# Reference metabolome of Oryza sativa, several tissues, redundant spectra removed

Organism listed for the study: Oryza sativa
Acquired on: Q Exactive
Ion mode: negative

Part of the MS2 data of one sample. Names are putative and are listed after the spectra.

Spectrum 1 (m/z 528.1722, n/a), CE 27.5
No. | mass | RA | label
1 | 59.014 | 14 | C2H3O2-
2 | 71.014 | 6 | C3H3O2-
3 | 73.029 | 19 | C3H5O2-
4 | 89.024 | 4 | C3H5O3-
5 | 101.024 | 17 | C4H5O3-
6 | 113.024 | 6 | C5H5O3-
7 | 134.025 | 9 | C7H4NO2-
8 | 150.055 | 7 | C8H8NO2-
9 | 160.040 | 8 | C9H6NO2-
10 | 162.020 | 100 | 
11 | 222.040 | 14 | C10H8NO5-
12 | 365.145 | 10 | C15H25O10-
13 | 528.172 | 82 | C23H30NO13- (precursor)
Spectrum 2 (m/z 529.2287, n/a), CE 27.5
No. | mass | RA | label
1 | 57.034 | 32 | C3H5O-
2 | 59.014 | 35 | C2H3O2-
3 | 71.014 | 12 | C3H3O2-
4 | 73.029 | 5 | C3H5O2-
5 | 85.029 | 5 | C4H5O2-
6 | 89.024 | 9 | C3H5O3-
7 | 99.045 | 48 | C5H7O2-
8 | 101.024 | 23 | C4H5O3-
9 | 113.024 | 8 | C5H5O3-
10 | 125.024 | 22 | C6H5O3-
11 | 139.076 | 2 | C8H11O2-
12 | 151.076 | 7 | C9H11O2-
13 | 152.084 | 16 | C9H12O2-•
14 | 153.092 | 39 | C9H13O2-
15 | 161.045 | 4 | C6H9O5-
16 | 205.123 | 19 | C13H17O2-
17 | 207.139 | 8 | C13H19O2-
18 | 223.133 | 2 | 
19 | 367.176 | 19 | C19H27O7-
20 | 385.187 | 15 | C19H29O8-
21 | 427.195 | 19 | 
22 | 467.229 | 5 | C24H35O9- (CH2O3 lost)
23 | 485.239 | 8 | C24H37O10- (CO2 lost)
24 | 529.227 | 100 | C25H37O12- (precursor)
Spectrum 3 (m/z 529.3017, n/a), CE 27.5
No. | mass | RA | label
1 | 59.014 | 11 | C2H3O2-
2 | 71.014 | 7 | C3H3O2-
3 | 75.009 | 10 | C2H3O3-
4 | 85.029 | 11 | C4H5O2-
5 | 99.009 | 6 | C4H3O3-
6 | 113.024 | 14 | C5H5O3-
7 | 249.061 | 7 | 
8 | 279.233 | 78 | C18H31O2-
9 | 529.302 | 100 | C27H45O10- (precursor)
Spectrum 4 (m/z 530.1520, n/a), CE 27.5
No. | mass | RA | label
1 | 59.014 | 8 | C2H3O2-
2 | 71.014 | 5 | C3H3O2-
3 | 89.024 | 9 | C3H5O3-
4 | 101.024 | 4 | C4H5O3-
5 | 113.024 | 4 | C5H5O3-
6 | 146.025 | 8 | 
7 | 148.041 | 5 | C8H6NO2-
8 | 160.040 | 69 | C9H6NO2-
9 | 162.056 | 28 | C9H8NO2-
10 | 188.035 | 25 | C10H6NO3-
11 | 206.046 | 67 | C10H8NO4-
12 | 230.046 | 3 | C12H8NO4-
13 | 248.057 | 19 | C12H10NO5-
14 | 308.077 | 3 | C14H14NO7-
15 | 368.098 | 4 | C16H18NO9-
16 | 383.120 | 3 | C14H23O12-
17 | 530.152 | 100 | C22H28NO14- (precursor)
Spectrum 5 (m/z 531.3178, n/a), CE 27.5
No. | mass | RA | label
1 | 59.014 | 10 | C2H3O2-
2 | 71.014 | 9 | C3H3O2-
3 | 75.009 | 11 | C2H3O3-
4 | 85.029 | 11 | C4H5O2-
5 | 99.009 | 7 | C4H3O3-
6 | 113.024 | 14 | C5H5O3-
7 | 249.062 | 8 | C9H13O8-
8 | 281.249 | 92 | C18H33O2-
9 | 531.318 | 100 | C27H47O10- (precursor)
Spectrum 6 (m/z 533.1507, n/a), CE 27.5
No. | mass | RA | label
1 | 59.014 | 15 | C2H3O2-
2 | 71.014 | 10 | C3H3O2-
3 | 72.993 | 3 | 
4 | 89.024 | 14 | C3H5O3-
5 | 101.024 | 9 | C4H5O3-
6 | 113.025 | 4 | C5H5O3-
7 | 137.024 | 3 | 
8 | 137.061 | 10 | 
9 | 150.032 | 3 | 
10 | 165.056 | 4 | 
11 | 176.011 | 32 | 
12 | 191.035 | 65 | C10H7O4-
13 | 194.021 | 3 | 
14 | 209.045 | 58 | C10H9O5-
15 | 251.056 | 5 | 
16 | 311.080 | 4 | 
17 | 341.110 | 8 | C12H21O11-
18 | 533.150 | 100 | C22H29O15- (precursor)
Spectrum 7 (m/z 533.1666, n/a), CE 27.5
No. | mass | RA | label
1 | 267.066 | 13 | C16H11O4-
2 | 279.066 | 20 | C17H11O4-
3 | 282.089 | 22 | C17H14O4-•
4 | 294.053 | 11 | C17H10O5-•
5 | 294.090 | 13 | C18H14O4-•
6 | 297.113 | 10 | C18H17O4-
7 | 308.070 | 4 | 
8 | 309.077 | 11 | C18H13O5-
9 | 310.085 | 6 | 
10 | 322.085 | 12 | C19H14O5-•
11 | 323.056 | 30 | C18H11O6-
12 | 323.091 | 4 | 
13 | 326.080 | 19 | C18H14O6-•
14 | 338.080 | 35 | C19H14O6-•
15 | 341.103 | 59 | C19H17O6-
16 | 353.103 | 100 | C20H17O6-
17 | 371.113 | 7 | C20H19O7-
Spectrum 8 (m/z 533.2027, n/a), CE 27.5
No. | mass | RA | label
1 | 150.032 | 5 | 
2 | 159.045 | 5 | C10H7O2-
3 | 160.053 | 32 | C10H8O2-•
4 | 161.061 | 5 | C10H9O2-
5 | 164.048 | 5 | 
6 | 175.076 | 40 | C11H11O2-
7 | 177.056 | 6 | C10H9O3-
8 | 178.063 | 23 | C10H10O3-•
9 | 192.079 | 11 | C11H12O3-•
10 | 329.139 | 100 | C19H21O5-
11 | 341.103 | 5 | C19H17O6-
12 | 353.102 | 9 | C20H17O6-
13 | 371.113 | 4 | C20H19O7-
14 | 473.140 | 4 | 
Spectrum 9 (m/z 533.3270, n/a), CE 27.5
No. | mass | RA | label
1 | 133.029 | 10 | C8H5O2-
2 | 160.016 | 2 | 
3 | 175.040 | 10 | C10H7O3-
4 | 177.019 | 8 | C9H5O4-
5 | 518.304 | 59 | C33H42O5-•
6 | 533.328 | 100 | C34H45O5- (precursor)
Spectrum 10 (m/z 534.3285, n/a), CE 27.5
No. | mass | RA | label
1 | 101.024 | 4 | C4H5O3-
2 | 253.093 | 16 | C9H17O8-
3 | 255.233 | 100 | C16H31O2-
4 | 491.323 | 18 | C25H47O9- (HNCO lost)
Spectrum 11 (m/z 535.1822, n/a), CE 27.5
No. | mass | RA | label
1 | 160.053 | 17 | C10H8O2-•
2 | 161.061 | 9 | C10H9O2-
3 | 164.048 | 5 | 
4 | 175.076 | 32 | C11H11O2-
5 | 177.055 | 5 | C10H9O3-
6 | 178.063 | 20 | C10H10O3-•
7 | 192.079 | 10 | C11H12O3-•
8 | 193.088 | 5 | C11H13O3-
9 | 284.105 | 15 | C17H16O4-•
10 | 299.129 | 14 | C18H19O4-
11 | 311.057 | 4 | C17H11O6-
12 | 329.139 | 100 | C19H21O5-
13 | 373.129 | 5 | C20H21O7-
14 | 491.193 | 15 | C25H31O10- (CO2 lost)
15 | 535.182 | 27 | C26H31O12- (precursor)
Spectrum 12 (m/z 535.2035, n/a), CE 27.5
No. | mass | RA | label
1 | 57.035 | 58 | C3H5O-
2 | 59.014 | 41 | C2H3O2-
3 | 99.045 | 59 | C5H7O2-
4 | 101.025 | 19 | C4H5O3-
5 | 119.050 | 100 | C8H7O-
6 | 121.030 | 6 | C7H5O2-
7 | 125.911 | 5 | 
8 | 163.040 | 71 | C9H7O3-
9 | 225.035 | 5 | 
10 | 391.163 | 57 | C17H27O10-
11 | 517.154 | 9 | 
12 | 535.205 | 34 | C23H35O14- (precursor)
Spectrum 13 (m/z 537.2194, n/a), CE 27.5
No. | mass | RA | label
1 | 57.035 | 75 | C3H5O-
2 | 59.014 | 54 | C2H3O2-
3 | 71.014 | 3 | C3H3O2-
4 | 99.045 | 62 | C5H7O2-
5 | 101.024 | 16 | C4H5O3-
6 | 125.024 | 18 | C6H5O3-
7 | 161.046 | 5 | C6H9O5-
8 | 249.134 | 16 | C11H21O6-
9 | 291.145 | 5 | C13H23O7-
10 | 393.177 | 60 | C17H29O10-
11 | 435.188 | 15 | C19H31O11-
12 | 537.219 | 100 | C23H37O14- (precursor)
Spectrum 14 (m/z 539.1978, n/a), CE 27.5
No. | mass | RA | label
1 | 57.034 | 66 | C3H5O-
2 | 59.014 | 63 | C2H3O2-
3 | 71.014 | 5 | C3H3O2-
4 | 99.045 | 61 | C5H7O2-
5 | 101.024 | 21 | C4H5O3-
6 | 113.024 | 5 | C5H5O3-
7 | 125.024 | 24 | C6H5O3-
8 | 143.035 | 3 | C6H7O4-
9 | 161.045 | 12 | C6H9O5-
10 | 251.113 | 28 | C10H19O7-
11 | 293.125 | 10 | C12H21O8-
12 | 395.155 | 81 | C16H27O11-
13 | 437.166 | 16 | C18H29O12-
14 | 539.198 | 100 | C22H35O15- (precursor)
Spectrum 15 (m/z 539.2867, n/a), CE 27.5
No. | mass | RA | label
1 | 59.014 | 100 | C2H3O2-
2 | 479.265 | 41 | C26H39O8- (C2H4O2 lost)
Spectrum 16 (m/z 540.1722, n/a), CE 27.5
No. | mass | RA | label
1 | 59.014 | 30 | C2H3O2-
2 | 71.014 | 15 | C3H3O2-
3 | 73.029 | 34 | C3H5O2-
4 | 83.014 | 7 | C4H3O2-
5 | 89.024 | 4 | C3H5O3-
6 | 101.024 | 30 | C4H5O3-
7 | 113.024 | 4 | C5H5O3-
8 | 119.035 | 4 | C4H7O4-
9 | 134.025 | 11 | C7H4NO2-
10 | 160.040 | 8 | C9H6NO2-
11 | 162.019 | 81 | 
12 | 204.031 | 4 | 
13 | 246.040 | 3 | C12H8NO5-
14 | 335.135 | 4 | C14H23O9-
15 | 377.145 | 21 | C16H25O10-
16 | 540.173 | 100 | C24H30NO13- (precursor)
Spectrum 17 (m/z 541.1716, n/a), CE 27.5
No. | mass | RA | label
1 | 59.014 | 7 | C2H3O2-
2 | 89.024 | 4 | C3H5O3-
3 | 101.024 | 4 | C4H5O3-
4 | 108.022 | 5 | 
5 | 116.928 | 4 | 
6 | 119.050 | 6 | C8H7O-
7 | 120.996 | 5 | 
8 | 123.045 | 14 | C7H7O2-
9 | 136.016 | 64 | C7H4O3-•
10 | 149.025 | 15 | C8H5O3-
11 | 150.032 | 42 | C8H6O3-•
12 | 151.040 | 92 | C8H7O3-
13 | 163.040 | 20 | C9H7O3-
14 | 165.056 | 50 | C9H9O3-
15 | 177.056 | 5 | C10H9O3-
16 | 178.027 | 20 | C9H6O4-•
17 | 187.097 | 6 | C9H15O4-
18 | 193.050 | 20 | C10H9O4-
19 | 195.066 | 15 | C10H11O4-
20 | 239.072 | 6 | C15H11O3-
21 | 312.064 | 5 | 
22 | 315.087 | 25 | C17H15O6-
23 | 327.088 | 20 | C18H15O6-
24 | 389.125 | 69 | C20H21O8-
25 | 448.115 | 8 | 
26 | 463.139 | 9 | C26H23O8- (C2H6O3 lost)
27 | 493.147 | 31 | 
28 | 541.169 | 100 | C28H29O11- (precursor)
Spectrum 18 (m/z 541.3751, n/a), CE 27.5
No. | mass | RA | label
1 | 57.035 | 3 | C3H5O-
2 | 125.097 | 12 | C8H13O-
3 | 139.113 | 5 | C9H15O-
4 | 167.108 | 15 | C10H15O2-
5 | 185.119 | 44 | C10H17O3-
6 | 211.098 | 13 | C11H15O4-
7 | 255.233 | 64 | C16H31O2-
8 | 285.134 | 4 | C14H21O6-
9 | 541.375 | 100 | C30H53O8- (precursor)
Spectrum 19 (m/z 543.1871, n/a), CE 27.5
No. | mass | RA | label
1 | 136.016 | 66 | C7H4O3-•
2 | 150.032 | 8 | 
3 | 151.040 | 100 | C8H7O3-
4 | 165.055 | 13 | C9H9O3-
Spectrum 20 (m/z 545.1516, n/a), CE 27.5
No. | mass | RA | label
1 | 59.014 | 6 | C2H3O2-
2 | 71.014 | 4 | C3H3O2-
3 | 89.024 | 5 | C3H5O3-
4 | 101.024 | 4 | C4H5O3-
5 | 133.030 | 10 | C8H5O2-
6 | 161.024 | 100 | C9H5O3-
7 | 177.019 | 8 | C9H5O4-
8 | 545.152 | 47 | C23H29O15- (precursor)
Spectrum 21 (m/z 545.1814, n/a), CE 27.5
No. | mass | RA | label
1 | 117.035 | 13 | C8H5O-
2 | 118.042 | 2 | 
3 | 119.050 | 37 | C8H7O-
4 | 145.029 | 57 | C9H5O2-
5 | 163.040 | 22 | C9H7O3-
6 | 177.056 | 2 | C10H9O3-
7 | 201.056 | 4 | C12H9O3-
8 | 339.086 | 12 | C19H15O6-
9 | 354.110 | 5 | 
10 | 545.181 | 100 | C31H29O9- (precursor)
Spectrum 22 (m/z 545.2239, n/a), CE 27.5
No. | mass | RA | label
1 | 57.034 | 23 | C3H5O-
2 | 59.014 | 35 | C2H3O2-
3 | 66.896 | 5 | 
4 | 71.014 | 11 | C3H3O2-
5 | 73.029 | 6 | C3H5O2-
6 | 85.029 | 7 | C4H5O2-
7 | 89.025 | 6 | C3H5O3-
8 | 97.029 | 5 | C5H5O2-
9 | 99.045 | 10 | C5H7O2-
10 | 101.024 | 10 | C4H5O3-
11 | 113.024 | 8 | C5H5O3-
12 | 123.045 | 5 | C7H7O2-
13 | 125.024 | 7 | C6H5O3-
14 | 151.076 | 11 | C9H11O2-
15 | 179.108 | 6 | C11H15O2-
16 | 203.108 | 46 | C13H15O2-
17 | 221.118 | 43 | C13H17O3-
18 | 244.944 | 5 | 
19 | 363.813 | 6 | 
20 | 545.225 | 100 | C25H37O13- (precursor)

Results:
1 (528.1722): Best ion formula, uncertain: C23H30NO13-.
2 (529.2287): Ion formula C25H37O12-; adduct and structure open. Estimated probability 0.97.
3 (529.3017): Ion formula C27H45O10-; adduct and structure open. Likely class: Fatty Acyls.
4 (530.1520): Ion C22H28NO14-, likely [M-H]- of C22H29NO14; structure open.
5 (531.3178): Ion C27H47O10-, likely [M-H]- of C27H48O10; structure open. Estimated probability 0.95.
Structure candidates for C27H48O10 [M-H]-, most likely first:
  CCCCCCCCC=CCCCCCCCC(=O)OCC(O)COC1OC(C(=O)O)C(O)C(O)C1O (in silico) 0.08
  CCCCCCCCC=CCCCCCCCC(=O)OCC(CO)OC1OC(C(=O)O)C(O)C(O)C1O (in silico) 0.05
  CCCCCCCCC=CCCCCCCCC(=O)OC(CO)COC1OC(C(=O)O)C(O)C(O)C1O (in silico) 0.04
  none of these 0.83
6 (533.1507): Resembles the [M-H]- spectrum of Sibiricose A6 (COc1cc(C=CC(=O)OC2C(O)C(CO)OC2(CO)OC2OC(CO)C(O)C(O)C2O)cc(OC)c1O, m/z 547.1668); the precursor differs by -CH2. Ion C22H29O15-, neutral C22H30O15. The link is tentative.
7 (533.1666): Ion C26H29O12-, likely [M-H]- of C26H30O12; structure open. Likely class: 2-arylbenzofuran flavonoids. Estimated probability 0.98.
Structure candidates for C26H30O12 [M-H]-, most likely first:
  COc1cc(C2Oc3c(OC)cc(C=CC(=O)OC4OC(CO)C(O)C(O)C4O)cc3C2CO)ccc1O (in silico) 0.13
  none of these 0.87
8 (533.2027): Ion C27H33O11-, likely [M-H]- of C27H34O11; structure open.
9 (533.3270): Ion C34H45O5-, likely [M-H]- of C34H46O5; structure open.
10 (534.3285): Ion formula C26H48NO10-; adduct and structure open.
11 (535.1822): Ion C26H31O12-, likely [M-H]- of C26H32O12; structure open. Likely class: Lignan glycosides.
12 (535.2035): Level 4: C23H35O14-.
13 (537.2194): Ion C23H37O14-, likely [M-H]- of C23H38O14; structure open.
14 (539.1978): Best ion formula, uncertain: C22H35O15-. Estimated probability 0.72.
15 (539.2867): Ion formula C28H43O10-; adduct and structure open.
16 (540.1722): Best ion formula, uncertain: C24H30NO13-.
17 (541.1716): Best ion formula, uncertain: C28H29O11-. Estimated probability 0.55.
18 (541.3751): Ion C30H53O8-, likely [M-H]- of C30H54O8; structure open. Estimated probability 0.91.
19 (543.1871): Best ion formula, uncertain: C28H31O11-. Estimated probability 0.72.
20 (545.1516): Ion C23H29O15-, likely [M-H]- of C23H30O15; structure open. Likely class: Cinnamic acids and derivatives. Estimated probability 0.97.
21 (545.1814): Ion C31H29O9-, likely [M-H]- of C31H30O9; structure open.
22 (545.2239): Ion C25H37O13-, likely [M-H]- of C25H38O13; structure open.
